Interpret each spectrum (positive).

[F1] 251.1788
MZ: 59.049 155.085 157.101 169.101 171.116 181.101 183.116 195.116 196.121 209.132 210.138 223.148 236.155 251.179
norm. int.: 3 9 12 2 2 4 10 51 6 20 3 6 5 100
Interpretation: The ion is C19H23+. Estimated probability 0.99. RT = 9.6 min

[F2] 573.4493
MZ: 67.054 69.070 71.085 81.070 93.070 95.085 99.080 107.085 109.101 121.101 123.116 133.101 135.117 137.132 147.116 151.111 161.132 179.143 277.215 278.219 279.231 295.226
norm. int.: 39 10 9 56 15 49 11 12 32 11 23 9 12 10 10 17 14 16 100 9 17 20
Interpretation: Best ion formula, uncertain: C36H61O5+. Estimated probability 0.55. RT = 9.5 min

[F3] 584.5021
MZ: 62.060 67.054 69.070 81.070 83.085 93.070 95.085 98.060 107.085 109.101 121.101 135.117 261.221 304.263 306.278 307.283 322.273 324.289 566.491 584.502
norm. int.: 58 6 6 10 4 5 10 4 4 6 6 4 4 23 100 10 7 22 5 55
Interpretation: Likely formula C38H65NO3 ([M+H]+, ion C38H66NO3+). Estimated probability 0.71. RT = 9.7 min.
Chance of each structure for C38H65NO3 [M+H]+: CCC=CCC=CCC=CCCCCCCCC(=O)OCCNC(=O)CCCCCCCC=CCC=CCCCCC (in silico): 0.10; CCC=CCC=CCC=CCCCCCCCC(=O)N(CCO)C(=O)CCCCCCCC=CCC=CCCCCC (in silico): 0.05; none of these: 0.85

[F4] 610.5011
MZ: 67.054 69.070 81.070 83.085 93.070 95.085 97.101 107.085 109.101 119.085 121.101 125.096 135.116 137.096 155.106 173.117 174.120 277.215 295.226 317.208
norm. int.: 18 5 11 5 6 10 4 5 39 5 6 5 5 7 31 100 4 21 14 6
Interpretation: Likely formula C36H64O6 ([M+NH4]+, ion C36H68NO6+). Estimated probability 0.95. RT = 9.3 min

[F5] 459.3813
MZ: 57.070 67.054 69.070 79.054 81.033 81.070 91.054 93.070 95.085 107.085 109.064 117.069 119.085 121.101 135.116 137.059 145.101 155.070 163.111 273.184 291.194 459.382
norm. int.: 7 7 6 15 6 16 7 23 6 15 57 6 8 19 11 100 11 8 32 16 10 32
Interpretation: The ion is C30H51O3+. Estimated probability 0.94. RT = 9.4 min

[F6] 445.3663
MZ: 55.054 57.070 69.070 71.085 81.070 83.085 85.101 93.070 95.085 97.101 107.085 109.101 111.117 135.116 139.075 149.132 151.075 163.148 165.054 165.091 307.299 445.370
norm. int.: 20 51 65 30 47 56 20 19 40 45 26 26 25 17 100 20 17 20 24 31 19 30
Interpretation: The ion is C29H49O3+. Estimated probability 0.98. RT = 9.7 min.
Chance of each structure for C29H48O3 [M+H]+: CC(=CC(=O)c1c(C)c(O)c(C)c(C)c1O)CCCC(C)CCCC(C)CCCC(C)C: 0.06; CC(=CCC1=C(C)C(=O)C2(C)OC2(C)C1=O)CCCC(C)CCCC(C)CCCC(C)C: 0.03; Cc1c(C)c2c(c(C=O)c1O)CCC(C)(CCCC(C)CCCC(C)CCCC(C)C)O2: 0.03; Cc1cc2c(c(C)c1O)C(=O)CC(C)(CCCC(C)CCCC(C)CCCCC(C)C)O2 (in silico): 0.03; none of these: 0.85

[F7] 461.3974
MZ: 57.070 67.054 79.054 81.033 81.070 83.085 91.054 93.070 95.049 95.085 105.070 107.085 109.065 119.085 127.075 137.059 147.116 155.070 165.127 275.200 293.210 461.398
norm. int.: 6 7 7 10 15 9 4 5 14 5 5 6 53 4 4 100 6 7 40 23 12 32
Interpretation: Best ion formula, uncertain: C30H53O3+. Estimated probability 0.62. RT = 9.7 min

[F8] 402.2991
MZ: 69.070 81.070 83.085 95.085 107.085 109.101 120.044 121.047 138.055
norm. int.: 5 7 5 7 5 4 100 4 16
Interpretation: Likely formula C25H39NO3 ([M+H]+, ion C25H40NO3+). Estimated probability 0.97. RT = 9.0 min

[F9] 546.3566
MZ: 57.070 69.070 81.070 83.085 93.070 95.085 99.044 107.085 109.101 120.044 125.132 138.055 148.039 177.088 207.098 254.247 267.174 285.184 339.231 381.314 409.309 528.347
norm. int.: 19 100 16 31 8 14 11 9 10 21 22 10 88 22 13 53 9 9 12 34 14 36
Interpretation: The ion is best explained as C35H48NO4+. RT = 9.1 min

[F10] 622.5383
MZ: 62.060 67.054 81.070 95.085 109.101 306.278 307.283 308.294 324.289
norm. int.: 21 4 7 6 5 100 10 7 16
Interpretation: The ion is C38H72NO5+. Estimated probability 0.95. RT = 9.6 min

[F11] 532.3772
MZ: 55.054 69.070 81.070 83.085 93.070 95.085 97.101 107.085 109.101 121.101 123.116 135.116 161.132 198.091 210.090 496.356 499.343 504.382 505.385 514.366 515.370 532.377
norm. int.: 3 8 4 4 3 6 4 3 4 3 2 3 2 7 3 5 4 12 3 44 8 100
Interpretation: Best ion formula, uncertain: C35H50NO3+. Estimated probability 0.77. RT = 9.5 min

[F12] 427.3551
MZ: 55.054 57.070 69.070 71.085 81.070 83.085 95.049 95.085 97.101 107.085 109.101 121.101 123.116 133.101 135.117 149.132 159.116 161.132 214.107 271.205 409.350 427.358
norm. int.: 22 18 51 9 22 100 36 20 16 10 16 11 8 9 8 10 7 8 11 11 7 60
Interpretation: Likely formula C29H46O2 ([M+H]+, ion C29H47O2+). Likely class: Steroids and steroid derivatives. Estimated probability 0.94. RT = 9.3 min.
Chance of each structure for C29H46O2 [M+H]+: 6-Hydroxystigmasta-4,22-dien-3-one, CCC(C=CC(C)C1CCC2C3CC(O)C4=CC(=O)CCC4(C)C3CCC12C)C(C)C: 0.10; 7-Oxostigmasterol, CCC(C=CC(C)C1CCC2C3C(=O)C=C4CC(O)CCC4(C)C3CCC12C)C(C)C: 0.10; CCC(C=CC(C)C1CCC2C3CC(=O)C4CC5OC5CC4(C)C3CCC12C)C(C)C: 0.07; CCC(C=CC(C)C1CCC2C3CC=C4CC(O)CC(=O)C4(C)C3CCC12C)C(C)C: 0.04; none of these: 0.69

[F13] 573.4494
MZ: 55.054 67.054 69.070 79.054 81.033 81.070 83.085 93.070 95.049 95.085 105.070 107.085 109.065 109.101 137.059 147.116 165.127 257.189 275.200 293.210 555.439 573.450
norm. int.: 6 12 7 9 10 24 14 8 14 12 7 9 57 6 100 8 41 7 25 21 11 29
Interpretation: Best ion formula, uncertain: C36H61O5+. Estimated probability 0.77. RT = 9.0 min

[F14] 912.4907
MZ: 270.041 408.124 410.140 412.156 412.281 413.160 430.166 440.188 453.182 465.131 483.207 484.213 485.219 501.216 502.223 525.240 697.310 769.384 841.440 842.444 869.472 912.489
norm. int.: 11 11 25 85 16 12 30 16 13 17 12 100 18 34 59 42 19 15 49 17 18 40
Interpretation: Unassigned. RT = 9.5 min

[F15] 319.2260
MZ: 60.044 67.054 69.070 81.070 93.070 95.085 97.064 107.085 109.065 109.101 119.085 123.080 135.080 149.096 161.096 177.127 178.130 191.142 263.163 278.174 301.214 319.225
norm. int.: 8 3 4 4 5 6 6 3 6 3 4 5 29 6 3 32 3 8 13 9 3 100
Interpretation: The ion is C20H31O3+. Estimated probability 1.00. RT = 9.5 min

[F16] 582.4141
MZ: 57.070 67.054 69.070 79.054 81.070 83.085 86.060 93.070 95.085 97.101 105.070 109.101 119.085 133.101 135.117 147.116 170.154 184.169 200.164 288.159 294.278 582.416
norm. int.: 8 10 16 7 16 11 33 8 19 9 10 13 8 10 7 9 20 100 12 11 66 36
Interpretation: Best ion formula, uncertain: C36H56NO5+. Estimated probability 0.59. RT = 9.1 min

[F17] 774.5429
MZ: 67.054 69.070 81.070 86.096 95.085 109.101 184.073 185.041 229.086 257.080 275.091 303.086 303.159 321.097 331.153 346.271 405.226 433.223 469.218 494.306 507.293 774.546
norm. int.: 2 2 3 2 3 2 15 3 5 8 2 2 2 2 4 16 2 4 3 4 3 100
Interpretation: Formula only (level 4): ion C45H77NO7P+; adduct uncertain. RT = 9.7 min

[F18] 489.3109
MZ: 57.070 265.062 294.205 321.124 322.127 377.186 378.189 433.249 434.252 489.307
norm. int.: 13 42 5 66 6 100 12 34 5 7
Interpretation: Likely formula C29H45O4P ([M+H]+, ion C29H46O4P+). Estimated probability 0.96. RT = 9.4 min.
Chance of each structure for C29H45O4P [M+H]+: bis(2,4-ditert-butylphenyl) methyl phosphate, COP(=O)(Oc1ccc(C(C)(C)C)cc1C(C)(C)C)Oc1ccc(C(C)(C)C)cc1C(C)(C)C: 0.30; Cc1cc(C(C)(C)C)c(OP(=O)(O)Oc2ccc(C(C)(C)C)cc2C(C)(C)C)c(C(C)(C)C)c1 (in silico): 0.08; none of these: 0.62

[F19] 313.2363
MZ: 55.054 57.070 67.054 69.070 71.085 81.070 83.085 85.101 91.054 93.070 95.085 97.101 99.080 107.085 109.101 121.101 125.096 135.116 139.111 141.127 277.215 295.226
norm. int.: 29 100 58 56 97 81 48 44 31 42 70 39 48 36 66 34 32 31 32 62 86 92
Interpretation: The ion is C18H33O4+. Estimated probability 1.00. RT = 9.4 min

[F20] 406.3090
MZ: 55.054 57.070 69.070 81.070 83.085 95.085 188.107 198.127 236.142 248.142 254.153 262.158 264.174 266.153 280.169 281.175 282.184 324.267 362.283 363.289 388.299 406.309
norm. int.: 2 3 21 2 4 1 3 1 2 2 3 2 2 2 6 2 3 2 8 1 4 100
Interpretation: Best ion formula, uncertain: C28H40NO+. This ion alone may not settle the call. Estimated probability 0.54. RT = 9.7 min

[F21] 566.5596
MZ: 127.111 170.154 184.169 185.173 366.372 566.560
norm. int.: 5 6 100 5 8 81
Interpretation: Likely formula C35H71N3O2 ([M+H]+, ion C35H72N3O2+). Estimated probability 0.88. RT = 9.5 min.
Chance of each structure for C35H71N3O2 [M+H]+: CCCCCCCCCCCCCCCCCCCC(=O)NCCCCNCCCNC(=O)CCCCCCC (in silico): 0.14; none of these: 0.86

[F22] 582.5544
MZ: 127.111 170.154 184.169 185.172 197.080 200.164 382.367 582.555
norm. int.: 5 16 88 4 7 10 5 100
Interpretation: Best ion formula, uncertain: C35H72N3O3+. Estimated probability 0.73. RT = 9.0 min

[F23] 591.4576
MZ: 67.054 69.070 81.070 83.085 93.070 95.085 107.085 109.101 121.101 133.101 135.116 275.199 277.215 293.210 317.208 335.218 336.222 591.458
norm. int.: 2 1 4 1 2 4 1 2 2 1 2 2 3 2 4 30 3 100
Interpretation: Likely formula C34H64O6 ([M+Na]+, ion C34H64NaO6+). This ion alone may not settle the call. Estimated probability 0.91. RT = 9.2 min

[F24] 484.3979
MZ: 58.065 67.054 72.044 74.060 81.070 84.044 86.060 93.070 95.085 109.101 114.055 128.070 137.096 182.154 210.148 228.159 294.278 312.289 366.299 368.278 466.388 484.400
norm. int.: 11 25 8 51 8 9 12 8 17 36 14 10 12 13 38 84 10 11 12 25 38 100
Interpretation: Likely formula C28H53NO5 ([M+H]+, ion C28H54NO5+). Estimated probability 0.83. RT = 9.2 min

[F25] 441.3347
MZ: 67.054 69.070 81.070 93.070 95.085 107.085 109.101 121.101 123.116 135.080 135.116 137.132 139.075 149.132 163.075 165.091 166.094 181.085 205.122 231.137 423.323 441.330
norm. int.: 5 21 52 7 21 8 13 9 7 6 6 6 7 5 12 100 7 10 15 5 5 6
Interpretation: Likely formula C29H44O3 ([M+H]+, ion C29H45O3+). Estimated probability 0.81. RT = 9.4 min.
Chance of each structure for C29H44O3 [M+H]+: Vatiquinone, CC(C)=CCCC(C)=CCCC(C)=CCCC(C)(O)CCC1=C(C)C(=O)C(C)=C(C)C1=O: 0.41; 13'-hydroxy-alpha-tocotrienol, CC(=CCCC(C)=CCCC(C)=CCCC1(C)CCc2c(C)c(O)c(C)c(C)c2O1)CO: 0.13; CC(C)=CCCC(C)=CCCC(C)=CCCC1(C)CCc2c(CO)c(O)c(C)c(C)c2O1: 0.06; none of these: 0.40

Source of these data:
Sample origin: Alternaria
Mass spectrometer: Q Exactive
Method: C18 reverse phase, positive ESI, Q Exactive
Material: fungal culture extract
Extract: ethyl acetate
Time: 3 weeks
Data set: Chemical and Genetic Fungal Diversity
